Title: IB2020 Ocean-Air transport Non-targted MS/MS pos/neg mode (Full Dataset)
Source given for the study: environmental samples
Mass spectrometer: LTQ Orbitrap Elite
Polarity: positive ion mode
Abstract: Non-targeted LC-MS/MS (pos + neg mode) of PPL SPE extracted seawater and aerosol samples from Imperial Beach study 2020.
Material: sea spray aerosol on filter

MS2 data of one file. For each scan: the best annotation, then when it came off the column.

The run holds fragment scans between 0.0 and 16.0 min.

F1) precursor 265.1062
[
59.0496 / 2.96
149.0229 / 100.00 <C8H5O3+>
161.0594 / 6.57 <C10H9O2+>
167.0334 / 2.24
189.0540 / 6.65 <C11H9O3+ loss of C3H8O2>
195.0650 / 2.22
207.0646 / 55.47 <C11H11O4+ loss of C3H6O>
207.0984 / 13.68
247.1308 / 3.65
265.1072 / 69.97 <C14H17O5+ precursor>
]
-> Ion C14H17O5+, likely [M+H]+ of C14H16O5; structure open. Confidence 0.86. It comes off at 280 s.

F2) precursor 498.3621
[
57.0331 / 5.10 <C3H5O+>
59.0487 / 73.39 <C3H7O+>
87.0431 / 2.37
97.0641 / 12.13 <C6H9O+>
99.0797 / 5.77 <C6H11O+>
101.0954 / 5.35 <C6H13O+>
115.0747 / 87.26 <C6H11O2+>
117.0904 / 100.00 <C6H13O2+>
135.1008 / 3.22
173.1162 / 4.10 <C9H17O3+>
175.1321 / 23.97 <C9H19O3+>
233.1787 / 6.09
]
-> Ion C24H52NO9+, likely [M+NH4]+ of C24H48O9; structure open. Confidence 0.88. It comes off at 446 s.

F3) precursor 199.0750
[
143.0853 / 1.01 <C11H11+ loss of C2O2>
157.1008 / 0.59
169.0645 / 1.45 <C12H9O+ loss of CH2O>
171.0801 / 17.13 <C12H11O+ loss of CO>
171.1158 / 0.73
179.0483 / 0.68
181.0643 / 1.24 <C13H9O+ loss of H2O>
184.0513 / 0.63
187.0539 / 2.77
193.0645 / 4.00
199.0749 / 100.00 <C13H11O2+ precursor>
]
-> Composition C13H11O2+; not identified further. Confidence 1.00. It comes off at 458 s.

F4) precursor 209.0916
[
70.0647 / 13.29 <C4H8N+>
84.0439 / 4.75 <C4H6NO+>
100.1117 / 2.61
139.0859 / 2.01
181.0502 / 2.55
181.0967 / 100.00 <C9H13N2O2+ loss of CO>
191.1176 / 3.41
209.0922 / 69.34 <C10H13N2O3+ precursor>
]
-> Ion formula probably C10H13N2O3+. Confidence 0.84. It comes off at 90 s.
Structure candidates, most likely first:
Cyclo(Pro-Glu), O=C(O)CCC1NC(=O)C2CCCN2C1=O as [M+H-H2O]+, p=49%
1,7-diazatricyclo[7.3.0.03,7]dodecane-2,6,8-trione, O=C1C2CCC(=O)N2C(=O)C2CCCN12 as [M+H]+, p=14%
none of these, p=37%

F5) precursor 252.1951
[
126.0909 / 3.54 <C7H12NO+>
194.1534 / 16.56 <C12H20NO+ loss of C3H6O>
195.1569 / 1.41
209.1404 / 0.62
210.1483 / 1.51 <C12H20NO2+ loss of C3H6>
234.1845 / 10.11 <C15H24NO+ loss of H2O>
235.1879 / 1.03
252.1949 / 100.00 <C15H26NO2+ precursor>
]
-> Composition C15H26NO2+; not identified further. Confidence 1.00. It comes off at 221 s.

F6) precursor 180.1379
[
120.0803 / 16.44 <C8H10N+ loss of C3H8O>
122.0960 / 1.32 <C8H12N+ loss of C3H6O>
138.0908 / 2.74 <C8H12NO+ loss of C3H6>
148.0754 / 0.97
148.1119 / 0.88 <C10H14N+ loss of CH4O>
152.0700 / 0.83
162.0539 / 1.12
162.0907 / 1.13
162.1272 / 1.25 <C11H16N+ loss of H2O>
180.1375 / 100.00 <C11H18NO+ precursor>
]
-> Composition C11H18NO+; not identified further. Confidence 1.00. It comes off at 107 s.

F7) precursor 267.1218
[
177.0539 / 2.96 <C10H9O3+ loss of C4H10O2>
195.0646 / 71.53 <C10H11O4+ loss of C4H8O>
197.0802 / 8.65 <C10H13O4+ loss of C4H6O>
207.1003 / 2.20
221.1163 / 2.22
239.0692 / 1.73
249.1114 / 13.16 <C14H17O4+ loss of H2O>
267.1225 / 100.00 <C14H19O5+ precursor>
]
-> Ion C14H19O5+, likely [M+H]+ of C14H18O5; structure open. Confidence 0.89. It comes off at 313 s.

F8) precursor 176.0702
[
134.0962 / 0.90
148.0755 / 0.63 <C9H10NO+ loss of CO>
148.1118 / 0.80
158.0597 / 0.53 <C10H8NO+ loss of H2O>
161.0467 / 1.03 <C9H7NO2+•>
176.0701 / 100.00 <C10H10NO2+ precursor>
]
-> Composition C10H10NO2+; not identified further. Confidence 0.93. It comes off at 104 s.

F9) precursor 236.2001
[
58.0654 / 0.65 <C3H8N+>
84.0803 / 0.96 <C5H10N+>
95.0850 / 0.78 <C7H11+>
96.0439 / 1.10 <C5H6NO+>
107.0846 / 0.60 <C8H11+>
119.0850 / 0.78 <C9H11+>
121.1004 / 0.50 <C9H13+>
135.1163 / 0.90 <C10H15+>
152.1065 / 1.50 <C9H14NO+ loss of C6H12>
153.1269 / 3.25 <C10H17O+ loss of C5H9N>
161.1319 / 2.11 <C12H17+ loss of C3H9NO>
177.1630 / 1.57 <C13H21+ loss of C2H5NO>
179.1424 / 8.31 <C12H19O+ loss of C3H7N>
190.0628 / 0.70
190.1221 / 0.52
192.0565 / 1.08
204.1009 / 0.69
204.1738 / 3.91 <C14H22N+ loss of CH4O>
216.0558 / 0.75
218.0896 / 1.01
218.1155 / 1.52
218.1520 / 1.47
218.1895 / 4.37 <C15H24N+ loss of H2O>
220.0508 / 0.58
224.0614 / 0.67
236.1998 / 100.00 <C15H26NO+ precursor>
]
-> Composition C15H26NO+; not identified further. Confidence 0.95. It comes off at 341 s.

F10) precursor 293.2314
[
59.0494 / 100.00 <C3H7O+>
95.0846 / 7.30 <C7H11+>
99.0796 / 4.97 <C6H11O+>
101.0953 / 7.19 <C6H13O+>
107.0845 / 5.34 <C8H11+>
111.0796 / 4.82 <C7H11O+>
117.0905 / 50.96 <C6H13O2+>
121.1007 / 5.07 <C9H13+>
133.0999 / 6.74 <C10H13+>
137.0947 / 6.27 <C9H13O+>
139.0744 / 4.81 <C8H11O2+>
151.1115 / 12.82 <C10H15O+>
175.1319 / 5.62 <C9H19O3+>
177.1260 / 7.00 <C12H17O+>
233.1138 / 6.96
233.1527 / 6.73
237.0891 / 7.50
247.0726 / 6.61
247.1116 / 6.66
247.1669 / 10.09
249.0881 / 5.44
251.0681 / 6.09
251.1043 / 7.33
257.1520 / 6.67
257.1879 / 6.55
265.0841 / 17.53
265.1221 / 16.78
270.0443 / 4.99
275.1068 / 11.88
275.1622 / 19.69
275.1965 / 24.59
278.0909 / 5.63
284.0529 / 4.95
287.0474 / 6.19
293.2286 / 61.22 <C15H33O5+ precursor>
]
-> Ion C15H33O5+, likely [M+H]+ of C15H32O5; structure open. Confidence 0.91. It comes off at 425 s.
Structure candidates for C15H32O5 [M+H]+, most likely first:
CC(O)COC(C)COC(C)COC(C)COC(C)C, p=10%
none of these, p=90%

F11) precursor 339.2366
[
57.0339 / 3.43
59.0465 / 12.54
59.0495 / 78.68 <C3H7O+>
83.0851 / 3.04
87.0434 / 6.82 <C4H7O2+>
89.0592 / 86.26 <C4H9O2+>
99.0795 / 4.26 <C6H11O+>
101.0591 / 14.83 <C5H9O2+>
103.0748 / 100.00 <C5H11O2+>
107.0697 / 12.12 <C4H11O3+>
115.0746 / 4.79 <C6H11O2+>
117.0905 / 39.19 <C6H13O2+>
126.0905 / 5.85
137.0587 / 4.93 <C8H9O2+>
147.1011 / 45.31 <C7H15O3+>
161.1164 / 11.91 <C8H17O3+>
165.1116 / 4.15 <C7H17O4+>
175.1316 / 3.75
197.1276 / 3.51
205.1427 / 5.53 <C10H21O4+>
223.0938 / 3.48
223.1527 / 3.95
232.1288 / 3.60
237.0717 / 3.47
277.1388 / 3.32
279.1223 / 7.12
293.0786 / 4.30
293.1341 / 3.92
295.1495 / 3.71
307.1127 / 5.76
321.0736 / 4.06
321.1265 / 13.01
321.1644 / 11.29
321.2180 / 4.36
322.1074 / 3.10
323.1131 / 3.51
]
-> Ion C16H35O7+, likely [M+H]+ of C16H34O7; structure open. Likely class: Organooxygen compounds. Confidence 0.93. It comes off at 278 s.

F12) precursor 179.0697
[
55.0175 / 1.92 <C3H3O+>
91.0538 / 1.80 <C7H7+ benzyl/tropylium>
95.0487 / 1.30 <C6H7O+ loss of C4H4O2>
105.0694 / 4.65 <C8H9+ loss of C2H2O3>
119.0487 / 10.17 <C8H7O+ loss of C2H4O2>
119.0851 / 1.77
123.0437 / 2.11 <C7H7O2+ from *c1ccc(O)c(OC)c1>
123.0803 / 1.38
133.0644 / 10.78 <C9H9O+ loss of CH2O2>
133.1008 / 4.56
137.0594 / 2.99
137.0956 / 2.59
146.0359 / 1.24
147.0437 / 55.13 <C9H7O2+ coumaroyl acylium>
151.0386 / 1.12
151.0750 / 4.71 <C9H11O2+ loss of CO>
151.1114 / 3.44
161.0593 / 41.14 <C10H9O2+ loss of H2O>
161.0954 / 3.65
179.0711 / 100.00 <C10H11O3+ precursor>
]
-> Coniferyl aldehyde, C10H10O3, [M+H]+, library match (level 2). SMILES COc1cc(C=CC=O)ccc1O. (Benzenoids > Phenols). It comes off at 271 s.

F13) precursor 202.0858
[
57.0206 / 0.81
96.0439 / 31.03 <C5H6NO+>
107.0486 / 36.21 <C7H7O+ loss of C5H5NO>
137.9755 / 0.84
174.0543 / 1.32
184.0747 / 1.17
184.0965 / 1.46
202.0851 / 100.00 <C12H12NO2+ precursor>
]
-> Ion formula probably C12H12NO2+. Confidence 0.83. It comes off at 80 s.

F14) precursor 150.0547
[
91.0538 / 9.68 <C7H7+ loss of CHNO2>
116.9657 / 2.42
119.0851 / 13.61
132.0440 / 100.00 <C8H6NO+ loss of H2O>
150.0547 / 58.35 <C8H8NO2+ precursor>
]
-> Composition C8H8NO2+; not identified further. Confidence 0.99. It comes off at 93 s.

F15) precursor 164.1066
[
91.0537 / 1.71 <C7H7+ loss of C3H7NO>
119.0850 / 2.19 <C9H11+ loss of CH3NO>
136.0752 / 0.57 <C8H10NO+ loss of C2H4>
140.0614 / 0.67
146.0957 / 0.72 <C10H12N+ loss of H2O>
164.1062 / 100.00 <C10H14NO+ precursor>
]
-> Composition C10H14NO+; not identified further. Confidence 1.00. It comes off at 59 s.

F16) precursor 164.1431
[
91.0538 / 11.70 <C7H7+ loss of C4H11N>
119.0483 / 0.75
119.0852 / 20.47 <C9H11+ loss of C2H7N>
140.0619 / 1.93
140.9715 / 0.67
146.0588 / 0.61
146.0959 / 3.64
164.1429 / 100.00 <C11H18N+ precursor>
]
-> Composition C11H18N+; not identified further. Confidence 1.00. It comes off at 42 s.

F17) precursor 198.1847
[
98.0960 / 1.92 <C6H12N+>
116.1066 / 2.77 <C6H14NO+ loss of C6H10>
180.1008 / 0.72
180.1742 / 1.80 <C12H22N+ loss of H2O>
198.1847 / 100.00 <C12H24NO+ precursor>
]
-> Ion C12H24NO+, likely [M+H]+ of C12H23NO; structure open. Confidence 0.90. It comes off at 193 s.
